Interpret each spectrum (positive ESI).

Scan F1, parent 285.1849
55.055 = 12% <C4H7+>; 69.070 = 9% <C5H9+>; 81.070 = 27% <C6H9+>; 83.086 = 11% <C6H11+>; 85.065 = 11% <C5H9O+>; 93.070 = 13% <C7H9+ (loss of C12H16O2)>; 95.086 = 29% <C7H11+ (loss of C12H14O2)>; 105.070 = 9% <C8H9+ (loss of C11H16O2)>; 107.086 = 13% <C8H11+ (loss of C11H14O2)>; 109.101 = 31% <C8H13+ (loss of C11H12O2)>; 119.086 = 13% <C9H11+ (loss of C10H14O2)>; 121.101 = 16%; 123.117 = 9%; 131.086 = 27% <C10H11+ (loss of C9H14O2)>; 133.065 = 10% <C9H9O+ (loss of C10H16O)>; 133.101 = 13%; 143.085 = 17% <C11H11+ (loss of C8H14O2)>; 145.101 = 21%; 147.080 = 15% <C10H11O+ (loss of C9H14O)>; 155.085 = 100% <C12H11+ (loss of C7H14O2)>; 156.089 = 16%; 157.101 = 13% <C12H13+ (loss of C7H12O2)>; 159.080 = 14% <C11H11O+ (loss of C8H14O)>; 159.117 = 12%; 169.101 = 21% <C13H13+ (loss of C6H12O2)>; 171.117 = 10% <C13H15+ (loss of C6H10O2)>; 173.096 = 30% <C12H13O+ (loss of C7H12O)>; 181.102 = 11% <C14H13+ (loss of C5H12O2)>; 183.117 = 14% <C14H15+ (loss of C5H10O2)>; 185.096 = 10% <C13H13O+ (loss of C6H12O)>; 185.132 = 11% <C14H17+ (loss of C5H8O2)>; 197.133 = 11% <C15H17+ (loss of C4H8O2)>; 211.148 = 9% <C16H19+ (loss of C3H6O2)>; 227.179 = 10% <C17H23+ (loss of C2H2O2)>; 267.175 = 18% <C19H23O+ (loss of H2O)>; 285.185 = 92% <C19H25O2+ precursor>
Interpretation: Ion formula C19H25O2+; adduct and structure open. Confidence 1.00. Retention time: 362 s.

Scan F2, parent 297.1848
81.070 = 3%; 93.070 = 12% <C7H9+>; 95.086 = 7% <C7H11+>; 107.086 = 9% <C8H11+ (loss of C12H14O2)>; 119.086 = 7% <C9H11+ (loss of C11H14O2)>; 121.101 = 4%; 131.086 = 16% <C10H11+ (loss of C10H14O2)>; 133.101 = 5%; 143.085 = 5% <C11H11+ (loss of C9H14O2)>; 145.101 = 100%; 146.104 = 13%; 155.085 = 3%; 157.101 = 10% <C12H13+ (loss of C8H12O2)>; 159.117 = 3%; 169.101 = 9% <C13H13+ (loss of C7H12O2)>; 171.117 = 6% <C13H15+ (loss of C7H10O2)>; 181.101 = 6% <C14H13+ (loss of C6H12O2)>; 183.117 = 7% <C14H15+ (loss of C6H10O2)>; 195.117 = 35% <C15H15+ (loss of C5H10O2)>; 196.121 = 8%; 197.133 = 4% <C15H17+ (loss of C5H8O2)>; 209.132 = 17% <C16H17+ (loss of C4H8O2)>; 210.136 = 4%; 211.148 = 6% <C16H19+ (loss of C4H6O2)>; 221.132 = 3%; 223.148 = 4%; 236.156 = 31% <C18H20+•>; 237.162 = 15%; 238.167 = 3%; 251.179 = 36% <C19H23+ (loss of CH2O2)>; 252.183 = 9%; 253.195 = 4%; 269.189 = 4%; 282.161 = 25% <C19H22O2+•>; 283.164 = 6%; 297.185 = 89% <C20H25O2+ precursor>
Interpretation: Ion formula C20H25O2+; adduct and structure open. Confidence 1.00. Retention time: 351 s.

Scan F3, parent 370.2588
73.047 = 29%; 74.097 = 46%; 81.070 = 17% <C6H9+>; 91.058 = 34%; 93.070 = 29% <C7H9+>; 95.086 = 15% <C7H11+>; 105.070 = 16% <C8H9+>; 107.086 = 15% <C8H11+>; 109.102 = 21% <C8H13+>; 121.101 = 25%; 123.117 = 62%; 133.101 = 32%; 145.101 = 17%; 147.117 = 18%; 149.096 = 18% <C10H13O+>; 155.086 = 23% <C12H11+>; 159.117 = 19%; 197.132 = 28% <C15H17+ (loss of C5H19NO5)>; 201.164 = 57% <C15H21+ (loss of C5H15NO5)>; 209.116 = 24%; 211.148 = 62%; 212.151 = 14%; 215.143 = 22%; 217.755 = 23%; 243.211 = 18% <C18H27+ (loss of C2H9NO5)>; 247.169 = 25%; 253.195 = 70% <C19H25+ (loss of CH11NO5)>; 254.198 = 17%; 261.149 = 17%; 271.205 = 100% <C19H27O+ (loss of CH9NO4)>; 272.208 = 28%; 285.010 = 20%; 289.217 = 36% <C19H29O2+ (loss of CH7NO3)>; 299.201 = 39% <C20H27O2+ (loss of H9NO3)>; 317.211 = 87% <C20H29O3+ (loss of 2 H2O + NH3)>; 318.215 = 22%
Interpretation: Ion formula C20H36NO5+; adduct and structure open. Confidence 0.99. Retention time: 348 s.

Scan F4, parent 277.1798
67.055 = 13% <C5H7+>; 69.071 = 10% <C5H9+>; 81.070 = 32% <C6H9+ (loss of C11H16O3)>; 83.050 = 9% <C5H7O+ (loss of C12H18O2)>; 91.055 = 10% <C7H7+ (loss of C10H18O3)>; 93.070 = 19% <C7H9+ (loss of C10H16O3)>; 95.086 = 29% <C7H11+ (loss of C10H14O3)>; 97.065 = 28% <C6H9O+ (loss of C11H16O2)>; 105.070 = 13% <C8H9+ (loss of C9H16O3)>; 107.086 = 18% <C8H11+ (loss of C9H14O3)>; 109.065 = 61% <C7H9O+ (loss of C10H16O2)>; 109.102 = 19% <C8H13+ (loss of C9H12O3)>; 111.081 = 14% <C7H11O+ (loss of C10H14O2)>; 117.070 = 8% <C9H9+ (loss of C8H16O3)>; 119.086 = 12% <C9H11+ (loss of C8H14O3)>; 121.065 = 13% <C8H9O+ (loss of C9H16O2)>; 121.101 = 84%; 123.081 = 100% <C8H11O+ (loss of C9H14O2)>; 131.085 = 15% <C10H11+ (loss of C7H14O3)>; 133.101 = 10%; 135.117 = 13%; 139.112 = 27% <C9H15O+ (loss of C8H10O2)>; 145.102 = 10%; 147.117 = 9%; 149.024 = 11% <C8H5O3+ (loss of C9H20)>; 149.096 = 13% <C10H13O+ (loss of C7H12O2)>; 157.101 = 17% <C12H13+ (loss of C5H12O3)>; 161.132 = 13% <C12H17+ (loss of C5H8O3)>; 167.107 = 15% <C10H15O2+ (loss of C7H10O)>; 173.132 = 20% <C13H17+ (loss of C4H8O3)>; 213.163 = 49% <C16H21+ (loss of CH2O2 + H2O)>; 214.167 = 12%; 217.875 = 24%; 231.174 = 87% <C16H23O+ (loss of CH2O2)>; 232.178 = 17%; 277.180 = 82% <C17H25O3+ precursor>
Interpretation: C17H25O3+; most likely C17H24O3 as [M+H]+. No structure assigned. Confidence 0.94. Retention time: 310 s.
Chance of each structure for C17H24O3 [M+H]+: 13-Keto-8(14)-Podocarpen-18-oic acid, CC1(C(=O)O)CCCC2(C)C3CCC(=O)C=C3CCC12 35%; not listed 65%

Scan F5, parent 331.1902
59.050 = 10% <C3H7O+>; 67.055 = 11% <C5H7+>; 69.070 = 11% <C5H9+>; 74.097 = 10%; 81.070 = 20% <C6H9+>; 93.071 = 15% <C7H9+>; 95.086 = 24% <C7H11+>; 105.070 = 12% <C8H9+>; 107.086 = 18% <C8H11+>; 109.102 = 27% <C8H13+>; 119.086 = 14% <C9H11+>; 121.101 = 15%; 133.101 = 15%; 145.064 = 11% <C10H9O+ (loss of C10H18O3)>; 145.101 = 13%; 147.081 = 19% <C10H11O+ (loss of C10H16O3)>; 147.117 = 13%; 149.096 = 15% <C10H13O+ (loss of C10H14O3)>; 159.116 = 13%; 161.096 = 12% <C11H13O+ (loss of C9H14O3)>; 163.075 = 10% <C10H11O2+ (loss of C10H16O2)>; 171.117 = 15% <C13H15+ (loss of C7H12O4)>; 175.111 = 12% <C12H15O+ (loss of C8H12O3)>; 185.132 = 12% <C14H17+ (loss of C6H10O4)>; 187.112 = 13% <C13H15O+ (loss of C7H12O3)>; 197.132 = 10% <C15H17+ (loss of C5H10O4)>; 203.107 = 75% <C13H15O2+ (loss of C7H12O2)>; 215.105 = 11%; 251.180 = 13% <C19H23+ (loss of CH4O4)>; 267.174 = 15% <C19H23O+ (loss of CH2O2 + H2O)>; 269.190 = 37% <C19H25O+ (loss of CH2O3)>; 271.205 = 17%; 285.185 = 25% <C19H25O2+ (loss of CH2O2)>; 287.201 = 30% <C19H27O2+ (loss of CO2)>; 315.196 = 36%; 331.189 = 100% <C20H27O4+ precursor>
Interpretation: Ion formula C20H27O4+; adduct and structure open. Confidence 1.00. Retention time: 496 s.

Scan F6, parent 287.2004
67.055 = 8% <C5H7+>; 69.070 = 21% <C5H9+>; 74.097 = 14%; 81.070 = 22% <C6H9+>; 90.977 = 8%; 93.070 = 18% <C7H9+ (loss of C12H18O2)>; 95.086 = 23% <C7H11+ (loss of C12H16O2)>; 105.070 = 11% <C8H9+ (loss of C11H18O2)>; 107.086 = 18% <C8H11+ (loss of C11H16O2)>; 109.102 = 18% <C8H13+ (loss of C11H14O2)>; 119.086 = 20% <C9H11+ (loss of C10H16O2)>; 121.101 = 13%; 131.086 = 10% <C10H11+ (loss of C9H16O2)>; 133.101 = 15%; 135.117 = 12%; 143.085 = 9% <C11H11+ (loss of C8H16O2)>; 145.101 = 14%; 147.080 = 9% <C10H11O+ (loss of C9H16O)>; 147.116 = 15%; 149.096 = 8% <C10H13O+ (loss of C9H14O)>; 157.102 = 15% <C12H13+ (loss of C7H14O2)>; 159.117 = 14%; 169.101 = 16% <C13H13+ (loss of C6H14O2)>; 171.117 = 12% <C13H15+ (loss of C6H12O2)>; 173.132 = 10% <C13H17+ (loss of C6H10O2)>; 185.132 = 11% <C14H17+ (loss of C5H10O2)>; 195.117 = 13%; 199.148 = 8% <C15H19+ (loss of C4H8O2)>; 211.148 = 13% <C16H19+ (loss of C3H8O2)>; 229.159 = 8% <C16H21O+ (loss of C3H6O)>; 232.133 = 9%; 241.194 = 10%; 251.179 = 10% <C19H23+ (loss of 2 H2O)>; 254.166 = 8% <C18H22O+•>; 269.190 = 23% <C19H25O+ (loss of H2O)>; 287.201 = 100% <C19H27O2+ precursor>
Interpretation: Ion formula C19H27O2+; adduct and structure open. Confidence 1.00. Retention time: 304 s.
Chance of each structure: 11-Ketoandrosterone, CC12CC(=O)C3C(CCC4CC(O)CCC43C)C1CCC2=O as [M+H-H2O]+ 16%; 6-Ketodihydrotestosterone, CC12CCC3C(CC(=O)C4CC(=O)CCC43C)C1CCC2O as [M+H-H2O]+ 7%; CC12CCCCC1=CCC1C2CCC2(C=O)C(=O)CCC12 as [M+H]+ 3%; not listed 74%

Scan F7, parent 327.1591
57.070 = 8% <C4H9+>; 74.097 = 59%; 81.070 = 17% <C6H9+>; 89.060 = 8%; 95.086 = 18% <C7H11+>; 98.985 = 35%; 105.070 = 13% <C8H9+>; 107.086 = 12% <C8H11+>; 119.086 = 9% <C9H11+>; 121.101 = 9%; 131.049 = 14% <C9H7O+ (loss of C11H16O3)>; 133.029 = 11% <C8H5O2+ (loss of C12H18O2)>; 133.065 = 25% <C9H9O+ (loss of C11H14O3)>; 133.101 = 10%; 135.080 = 11% <C9H11O+ (loss of C11H12O3)>; 137.060 = 100% <C8H9O2+ (loss of C12H14O2)>; 143.085 = 9% <C11H11+ (loss of C9H12O4)>; 145.065 = 8% <C10H9O+ (loss of C10H14O3)>; 145.101 = 14%; 147.081 = 9% <C10H11O+ (loss of C10H12O3)>; 147.117 = 7%; 151.075 = 14% <C9H11O2+ (loss of C11H12O2)>; 159.081 = 10% <C11H11O+ (loss of C9H12O3)>; 159.117 = 8%; 161.060 = 10% <C10H9O2+ (loss of C10H14O2)>; 163.075 = 63% <C10H11O2+ (loss of C10H12O2)>; 164.079 = 10%; 183.117 = 9% <C14H15+ (loss of C6H8O4)>; 185.132 = 12%; 187.111 = 13% <C13H15O+ (loss of C7H8O3)>; 195.117 = 9% <C15H15+ (loss of C5H8O4)>; 199.111 = 8%; 211.147 = 11%; 225.162 = 8%; 269.190 = 29%; 283.169 = 11% <C19H23O2+ (loss of CO2)>
Interpretation: Ion formula C20H23O4+; adduct and structure open. Confidence 1.00. Retention time: 348 s.

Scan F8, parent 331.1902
59.050 = 16% <C3H7O+>; 74.097 = 9%; 81.070 = 10% <C6H9+>; 87.045 = 9% <C4H7O2+>; 93.070 = 9% <C7H9+>; 95.086 = 15% <C7H11+>; 105.070 = 7% <C8H9+>; 107.086 = 12% <C8H11+>; 109.101 = 16% <C8H13+>; 119.086 = 9% <C9H11+>; 121.101 = 12%; 133.101 = 8%; 135.116 = 7%; 145.065 = 11% <C10H9O+ (loss of C10H18O3)>; 145.101 = 7%; 147.080 = 8% <C10H11O+ (loss of C10H16O3)>; 147.116 = 7%; 149.096 = 7% <C10H13O+ (loss of C10H14O3)>; 157.101 = 8% <C12H13+ (loss of C8H14O4)>; 159.080 = 6%; 159.117 = 9%; 161.095 = 8% <C11H13O+ (loss of C9H14O3)>; 171.081 = 12% <C12H11O+ (loss of C8H16O3)>; 171.116 = 7% <C13H15+ (loss of C7H12O4)>; 203.107 = 100% <C13H15O2+ (loss of C7H12O2)>; 204.110 = 15%; 215.105 = 7%; 227.143 = 10% <C16H19O+ (loss of C4H8O3)>; 251.178 = 6%; 267.174 = 16%; 269.189 = 20% <C19H25O+ (loss of CH2O3)>; 285.184 = 16%; 287.200 = 15%; 313.178 = 7%; 315.195 = 23%; 331.189 = 68% <C20H27O4+ precursor>
Interpretation: Ion formula C20H27O4+; adduct and structure open. Confidence 1.00. Retention time: 462 s.

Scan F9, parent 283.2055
55.055 = 7% <C4H7+>; 67.055 = 6% <C5H7+>; 81.070 = 13% <C6H9+>; 83.086 = 14% <C6H11+>; 95.086 = 16% <C7H11+ (loss of C13H16O)>; 105.070 = 7% <C8H9+ (loss of C12H18O)>; 107.086 = 6% <C8H11+ (loss of C12H16O)>; 109.101 = 7% <C8H13+ (loss of C12H14O)>; 129.070 = 10% <C10H9+ (loss of C10H18O)>; 131.086 = 14% <C10H11+ (loss of C10H16O)>; 133.101 = 10%; 143.085 = 18% <C11H11+ (loss of C9H16O)>; 145.101 = 100%; 146.104 = 13%; 147.117 = 7%; 155.085 = 8% <C12H11+ (loss of C8H16O)>; 157.101 = 28% <C12H13+ (loss of C8H14O)>; 159.117 = 8%; 169.101 = 18% <C13H13+ (loss of C7H14O)>; 171.117 = 28% <C13H15+ (loss of C7H12O)>; 175.112 = 6% <C12H15O+ (loss of C8H12)>; 181.101 = 9% <C14H13+ (loss of C6H14O)>; 183.117 = 21% <C14H15+ (loss of C6H12O)>; 185.132 = 12% <C14H17+ (loss of C6H10O)>; 187.112 = 6% <C13H15O+ (loss of C7H12)>; 195.117 = 16% <C15H15+ (loss of C5H12O)>; 197.132 = 8% <C15H17+ (loss of C5H10O)>; 199.148 = 7% <C15H19+ (loss of C5H8O)>; 209.132 = 10% <C16H17+ (loss of C4H10O)>; 211.148 = 7% <C16H19+ (loss of C4H8O)>; 221.132 = 8% <C17H17+ (loss of C3H10O)>; 223.148 = 7% <C17H19+ (loss of C3H8O)>; 225.163 = 7% <C17H21+ (loss of C3H6O)>; 250.171 = 18% <C19H22+•>; 265.195 = 9% <C20H25+ (loss of H2O)>; 283.205 = 92% <C20H27O+ precursor>
Interpretation: Ion formula C20H27O+; adduct and structure open. Confidence 1.00. Retention time: 352 s.

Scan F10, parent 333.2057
67.055 = 6% <C5H7+>; 69.070 = 10% <C5H9+>; 81.070 = 9% <C6H9+>; 93.070 = 7% <C7H9+>; 95.086 = 10% <C7H11+>; 105.070 = 7% <C8H9+>; 107.086 = 11% <C8H11+>; 109.101 = 34% <C8H13+>; 119.086 = 6% <C9H11+>; 121.101 = 9%; 123.117 = 36%; 131.085 = 6% <C10H11+>; 133.101 = 16%; 135.117 = 8%; 145.101 = 7%; 147.117 = 23%; 149.096 = 6% <C10H13O+ (loss of C10H16O3)>; 151.112 = 16% <C10H15O+ (loss of C10H14O3)>; 159.117 = 9%; 161.132 = 6% <C12H17+ (loss of C8H12O4)>; 163.112 = 7% <C11H15O+ (loss of C9H14O3)>; 171.116 = 6% <C13H15+ (loss of C7H14O4)>; 173.133 = 12% <C13H17+ (loss of C7H12O4)>; 193.122 = 22% <C12H17O2+ (loss of C8H12O2)>; 199.148 = 17% <C15H19+ (loss of C5H10O4)>; 217.122 = 9% <C14H17O2+ (loss of C6H12O2)>; 217.159 = 6% <C15H21O+ (loss of C5H8O3)>; 245.152 = 5%; 245.226 = 10% <C18H29+ (loss of C2O4)>; 255.211 = 65% <C19H27+ (loss of CH2O4)>; 263.164 = 10% <C16H23O3+ (loss of C4H6O)>; 273.221 = 100%; 301.216 = 72%; 315.194 = 6%; 319.227 = 59%; 333.205 = 7% <C20H29O4+ precursor>
Interpretation: Ion formula C20H29O4+; adduct and structure open. Confidence 1.00. Retention time: 408 s.

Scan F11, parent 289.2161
55.055 = 11% <C4H7+>; 67.055 = 13% <C5H7+>; 69.070 = 21% <C5H9+>; 74.097 = 9%; 81.070 = 23% <C6H9+>; 83.086 = 11% <C6H11+>; 93.071 = 29% <C7H9+ (loss of C12H20O2)>; 95.086 = 31% <C7H11+ (loss of C12H18O2)>; 97.102 = 11% <C7H13+ (loss of C12H16O2)>; 105.070 = 25% <C8H9+ (loss of C11H20O2)>; 107.086 = 43% <C8H11+ (loss of C11H18O2)>; 109.102 = 37% <C8H13+ (loss of C11H16O2)>; 119.085 = 21% <C9H11+ (loss of C10H18O2)>; 121.101 = 43%; 123.117 = 27%; 131.086 = 15% <C10H11+ (loss of C9H18O2)>; 133.101 = 32%; 135.117 = 60%; 137.133 = 12% <C10H17+ (loss of C9H12O2)>; 145.102 = 24%; 147.117 = 33%; 149.133 = 17% <C11H17+ (loss of C8H12O2)>; 159.117 = 37%; 161.132 = 24% <C12H17+ (loss of C7H12O2)>; 173.133 = 29% <C13H17+ (loss of C6H12O2)>; 185.133 = 9% <C14H17+ (loss of C5H12O2)>; 187.148 = 35% <C14H19+ (loss of C5H10O2)>; 193.123 = 10% <C12H17O2+ (loss of C7H12)>; 201.164 = 31% <C15H21+ (loss of C4H8O2)>; 205.123 = 9% <C13H17O2+ (loss of C6H12)>; 227.143 = 13% <C16H19O+ (loss of C3H10O)>; 233.154 = 12% <C15H21O2+ (loss of C4H8)>; 243.211 = 100% <C18H27+ (loss of CH2O2)>; 244.215 = 22%; 271.205 = 12% <C19H27O+ (loss of H2O)>; 289.216 = 54% <C19H29O2+ precursor>
Interpretation: Ion formula C19H29O2+; adduct and structure open. Confidence 1.00. Retention time: 364 s.

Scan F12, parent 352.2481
59.050 = 16% <C3H7O+>; 73.047 = 27%; 74.097 = 50%; 81.070 = 20% <C6H9+>; 91.058 = 33%; 93.070 = 16% <C7H9+>; 95.086 = 27% <C7H11+>; 105.070 = 12% <C8H9+>; 107.086 = 26% <C8H11+>; 109.101 = 24% <C8H13+>; 119.086 = 12% <C9H11+>; 121.101 = 18%; 123.117 = 38%; 133.101 = 24%; 135.117 = 14%; 147.081 = 16% <C10H11O+>; 147.117 = 13%; 149.095 = 13% <C10H13O+>; 159.117 = 15%; 197.133 = 40%; 199.148 = 21%; 201.164 = 29% <C15H21+ (loss of C5H13NO4)>; 211.148 = 28%; 215.143 = 13%; 219.877 = 20%; 243.210 = 33%; 253.195 = 100% <C19H25+ (loss of CH9NO4)>; 254.198 = 29%; 261.149 = 49%; 271.205 = 65% <C19H27O+ (loss of CH7NO3)>; 272.209 = 17%; 285.010 = 22%; 289.216 = 74% <C19H29O2+ (loss of CH5NO2)>; 290.221 = 15%; 299.201 = 27% <C20H27O2+ (loss of 2 H2O + NH3)>; 317.211 = 41% <C20H29O3+ (loss of H2O + NH3)>
Interpretation: Ion formula C20H34NO4+; adduct and structure open. Confidence 1.00. Retention time: 364 s.

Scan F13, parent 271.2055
67.055 = 15% <C5H7+>; 69.070 = 16% <C5H9+>; 79.055 = 15% <C6H7+ (loss of C13H20O)>; 81.070 = 33% <C6H9+ (loss of C13H18O)>; 93.070 = 32% <C7H9+ (loss of C12H18O)>; 95.086 = 40% <C7H11+ (loss of C12H16O)>; 105.070 = 31% <C8H9+ (loss of C11H18O)>; 107.086 = 43% <C8H11+ (loss of C11H16O)>; 109.101 = 54% <C8H13+ (loss of C11H14O)>; 119.086 = 36% <C9H11+ (loss of C10H16O)>; 121.101 = 33%; 123.117 = 25%; 131.085 = 29% <C10H11+ (loss of C9H16O)>; 133.101 = 33%; 143.086 = 18% <C11H11+ (loss of C8H16O)>; 145.101 = 32%; 147.080 = 39% <C10H11O+ (loss of C9H16)>; 147.117 = 33%; 149.096 = 84% <C10H13O+ (loss of C9H14)>; 157.101 = 28% <C12H13+ (loss of C7H14O)>; 159.117 = 28%; 161.096 = 14% <C11H13O+ (loss of C8H14)>; 161.132 = 18% <C12H17+ (loss of C7H10O)>; 169.101 = 15% <C13H13+ (loss of C6H14O)>; 171.117 = 24% <C13H15+ (loss of C6H12O)>; 173.132 = 18% <C13H17+ (loss of C6H10O)>; 175.112 = 23% <C12H15O+ (loss of C7H12)>; 183.117 = 15% <C14H15+ (loss of C5H12O)>; 185.133 = 18% <C14H17+ (loss of C5H10O)>; 189.127 = 14% <C13H17O+ (loss of C6H10)>; 197.133 = 27% <C15H17+ (loss of C4H10O)>; 211.148 = 27% <C16H19+ (loss of C3H8O)>; 213.164 = 34% <C16H21+ (loss of C3H6O)>; 243.212 = 16% <C18H27+ (loss of CO)>; 253.195 = 31% <C19H25+ (loss of H2O)>; 271.205 = 100% <C19H27O+ precursor>
Interpretation: Ion formula C19H27O+; adduct and structure open. Confidence 1.00. Retention time: 361 s.

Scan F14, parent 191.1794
55.055 = 5% <C4H7+ (loss of C10H16)>; 57.071 = 7% <C4H9+ (loss of C10H14)>; 67.055 = 7% <C5H7+ (loss of C9H16)>; 69.070 = 29% <C5H9+ (loss of C9H14)>; 79.055 = 5% <C6H7+ (loss of C8H16)>; 80.945 = 4%; 81.070 = 10% <C6H9+ (loss of C8H14)>; 83.086 = 17% <C6H11+ (loss of C8H12)>; 93.070 = 20% <C7H9+ (loss of C7H14)>; 95.086 = 58% <C7H11+ (loss of C7H12)>; 96.089 = 4%; 97.102 = 6% <C7H13+ (loss of C7H10)>; 105.070 = 5% <C8H9+ (loss of C6H14)>; 105.963 = 8%; 107.086 = 35% <C8H11+ (loss of C6H12)>; 107.960 = 4%; 109.101 = 43% <C8H13+ (loss of C6H10)>; 110.105 = 4%; 116.967 = 9%; 119.086 = 4% <C9H11+ (loss of C5H12)>; 121.101 = 53%; 122.105 = 5%; 123.117 = 8%; 133.101 = 5%; 135.044 = 10%; 135.117 = 76%; 136.120 = 8%; 139.982 = 16%; 141.970 = 5%; 147.116 = 7%; 149.132 = 39% <C11H17+ (loss of C3H6)>; 150.136 = 5%; 154.969 = 5%; 167.977 = 22%; 170.973 = 4%; 191.179 = 100% <C14H23+ precursor>
Interpretation: Ion formula C14H23+; adduct and structure open. Confidence 1.00. Retention time: 462 s.

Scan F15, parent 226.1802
55.055 = 40% <C4H7+ (loss of C9H17NO2)>; 57.071 = 30% <C4H9+ (loss of C9H15NO2)>; 67.055 = 29% <C5H7+ (loss of C8H17NO2)>; 69.071 = 43% <C5H9+ (loss of C8H15NO2)>; 71.086 = 17% <C5H11+ (loss of C8H13NO2)>; 72.081 = 7% <C4H10N+ (loss of C9H14O2)>; 79.055 = 16% <C6H7+ (loss of C7H17NO2)>; 81.070 = 72% <C6H9+ (loss of C7H15NO2)>; 83.086 = 79% <C6H11+ (loss of C7H13NO2)>; 85.065 = 8% <C5H9O+ (loss of C8H15NO)>; 86.060 = 10%; 93.070 = 27% <C7H9+ (loss of C6H15NO2)>; 95.086 = 61% <C7H11+ (loss of C6H13NO2)>; 97.065 = 21% <C6H9O+ (loss of C7H15NO)>; 97.102 = 46% <C7H13+ (loss of C6H11NO2)>; 100.076 = 19% <C5H10NO+ (loss of C8H14O)>; 107.086 = 45% <C8H11+ (loss of C5H13NO2)>; 109.102 = 14% <C8H13+ (loss of C5H11NO2)>; 110.097 = 11% <C7H12N+ (loss of C6H12O2)>; 111.081 = 17% <C7H11O+ (loss of C6H13NO)>; 114.092 = 13% <C6H12NO+ (loss of C7H12O)>; 121.101 = 37%; 123.117 = 8%; 124.112 = 19% <C8H14N+ (loss of C5H10O2)>; 125.096 = 10% <C8H13O+ (loss of C5H11NO)>; 131.086 = 11%; 135.117 = 9%; 138.128 = 10% <C9H16N+ (loss of C4H8O2)>; 163.148 = 56% <C12H19+ (loss of CH5NO2)>; 164.152 = 8%; 173.132 = 16%; 180.175 = 100% <C12H22N+ (loss of CH2O2)>; 181.159 = 19% <C12H21O+ (loss of CH3NO)>; 181.178 = 15%; 198.185 = 14%; 226.180 = 77% <C13H24NO2+ precursor>
Interpretation: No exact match. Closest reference: FA 13:1;O2 ([M+H-H2O]+ 227.1642), shifted by -0.9840 (+HN -O). Ion formula C13H24NO2+. Probably O replaced by NH (such as acid to amide); the site is not known. The scaffold is a hypothesis. Retention time: 328 s.

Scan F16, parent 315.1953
81.070 = 4% <C6H9+>; 93.070 = 4%; 95.086 = 6%; 107.086 = 6% <C8H11+>; 109.102 = 8% <C8H13+>; 121.101 = 7%; 123.117 = 4%; 131.086 = 7% <C10H11+ (loss of C10H16O3)>; 133.101 = 5%; 145.065 = 5% <C10H9O+ (loss of C10H18O2)>; 145.101 = 4%; 147.081 = 15% <C10H11O+ (loss of C10H16O2)>; 147.117 = 5%; 149.096 = 14% <C10H13O+ (loss of C10H14O2)>; 159.117 = 4%; 161.096 = 4%; 163.112 = 5% <C11H15O+ (loss of C9H12O2)>; 171.081 = 8% <C12H11O+ (loss of C8H16O2)>; 171.117 = 4% <C13H15+ (loss of C7H12O3)>; 175.112 = 9% <C12H15O+ (loss of C8H12O2)>; 187.112 = 100% <C13H15O+ (loss of C7H12O2)>; 188.115 = 16%; 197.132 = 6% <C15H17+ (loss of C5H10O3)>; 199.112 = 12% <C14H15O+ (loss of C6H12O2)>; 209.134 = 5%; 211.148 = 5%; 213.127 = 10% <C15H17O+ (loss of C5H10O2)>; 215.143 = 6%; 227.143 = 9% <C16H19O+ (loss of C4H8O2)>; 251.179 = 5% <C19H23+ (loss of CH2O2 + H2O)>; 253.195 = 9%; 269.190 = 13% <C19H25O+ (loss of CH2O2)>; 271.206 = 19% <C19H27O+ (loss of CO2)>; 272.208 = 4%; 299.200 = 4%; 315.195 = 38% <C20H27O3+ precursor>
Interpretation: [M+H]+ of C20H26O3. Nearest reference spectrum 1,4a-dimethyl-9-oxo-7-propan-2-yl-3,4,10,10a-tetrahydro-2H-phenanthrene-1-carboxylic acid, CC(C)c1ccc2c(c1)C(=O)CC1C(C)(C(=O)O)CCCC21C; the fit is partial, so an isomer is as likely. Compound class: Lipids and lipid-like molecules / Prenol lipids. Retention time: 528 s.

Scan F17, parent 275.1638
67.055 = 9% <C5H7+>; 81.070 = 18% <C6H9+ (loss of C11H14O3)>; 91.055 = 11% <C7H7+ (loss of C10H16O3)>; 93.070 = 25% <C7H9+ (loss of C10H14O3)>; 95.086 = 25% <C7H11+ (loss of C10H12O3)>; 97.065 = 26% <C6H9O+ (loss of C11H14O2)>; 105.070 = 21% <C8H9+ (loss of C9H14O3)>; 107.049 = 46% <C7H7O+ (loss of C10H16O2)>; 107.086 = 20% <C8H11+ (loss of C9H12O3)>; 109.065 = 62% <C7H9O+ (loss of C10H14O2)>; 109.102 = 19% <C8H13+ (loss of C9H10O3)>; 111.080 = 14% <C7H11O+ (loss of C10H12O2)>; 119.086 = 10% <C9H11+ (loss of C8H12O3)>; 121.065 = 41% <C8H9O+ (loss of C9H14O2)>; 121.101 = 82%; 123.081 = 100% <C8H11O+ (loss of C9H12O2)>; 123.117 = 9%; 131.086 = 17% <C10H11+ (loss of C7H12O3)>; 133.101 = 9%; 135.080 = 10% <C9H11O+ (loss of C8H12O2)>; 139.112 = 28% <C9H15O+ (loss of C8H8O2)>; 145.101 = 12%; 147.080 = 15% <C10H11O+ (loss of C7H12O2)>; 147.117 = 14%; 149.096 = 12% <C10H13O+ (loss of C7H10O2)>; 157.101 = 11% <C12H13+ (loss of C5H10O3)>; 167.106 = 18% <C10H15O2+ (loss of C7H8O)>; 173.133 = 21% <C13H17+ (loss of C4H6O3)>; 201.165 = 22% <C15H21+ (loss of C2H2O3)>; 211.148 = 13% <C16H19+ (loss of CH2O2 + H2O)>; 213.164 = 45% <C16H21+ (loss of CH2O3)>; 229.159 = 43% <C16H21O+ (loss of CH2O2)>; 230.162 = 9%; 231.174 = 82% <C16H23O+ (loss of CO2)>; 232.177 = 13%; 275.164 = 43% <C17H23O3+ precursor>
Interpretation: Ion formula C17H23O3+; adduct and structure open. Confidence 1.00. Retention time: 353 s.

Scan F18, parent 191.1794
55.055 = 8% <C4H7+ (loss of C10H16)>; 57.070 = 7% <C4H9+ (loss of C10H14)>; 58.066 = 8%; 67.055 = 6% <C5H7+ (loss of C9H16)>; 69.071 = 29% <C5H9+ (loss of C9H14)>; 79.055 = 9% <C6H7+ (loss of C8H16)>; 80.945 = 11%; 81.070 = 13% <C6H9+ (loss of C8H14)>; 83.086 = 15% <C6H11+ (loss of C8H12)>; 91.055 = 6% <C7H7+ (loss of C7H16)>; 93.070 = 23% <C7H9+ (loss of C7H14)>; 95.086 = 57% <C7H11+ (loss of C7H12)>; 97.101 = 9% <C7H13+ (loss of C7H10)>; 105.070 = 8% <C8H9+ (loss of C6H14)>; 105.963 = 21%; 107.086 = 37% <C8H11+ (loss of C6H12)>; 107.960 = 13%; 109.101 = 53% <C8H13+ (loss of C6H10)>; 116.966 = 27%; 119.086 = 7% <C9H11+ (loss of C5H12)>; 121.101 = 53%; 123.117 = 7%; 133.101 = 8%; 135.044 = 25%; 135.117 = 79%; 136.120 = 10%; 139.982 = 48%; 141.970 = 11%; 144.961 = 6%; 147.117 = 11%; 149.133 = 39% <C11H17+ (loss of C3H6)>; 154.969 = 10%; 167.977 = 59%; 168.978 = 7%; 170.973 = 8%; 191.179 = 100% <C14H23+ precursor>
Interpretation: Ion formula C14H23+; adduct and structure open. Confidence 1.00. Retention time: 437 s.

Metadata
Source given for the study: environmental samples
Acquired on: Q Exactive HF
Preparation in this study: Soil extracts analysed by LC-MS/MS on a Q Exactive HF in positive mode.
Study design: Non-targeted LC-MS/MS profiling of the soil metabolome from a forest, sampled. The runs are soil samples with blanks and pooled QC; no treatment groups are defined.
Run details: material: forest soil; setting: forest; method: positive mode LC-MS/MS, Q Exactive HF
Study: Tuebingen Forest Soil Meta-Metabolome
Repository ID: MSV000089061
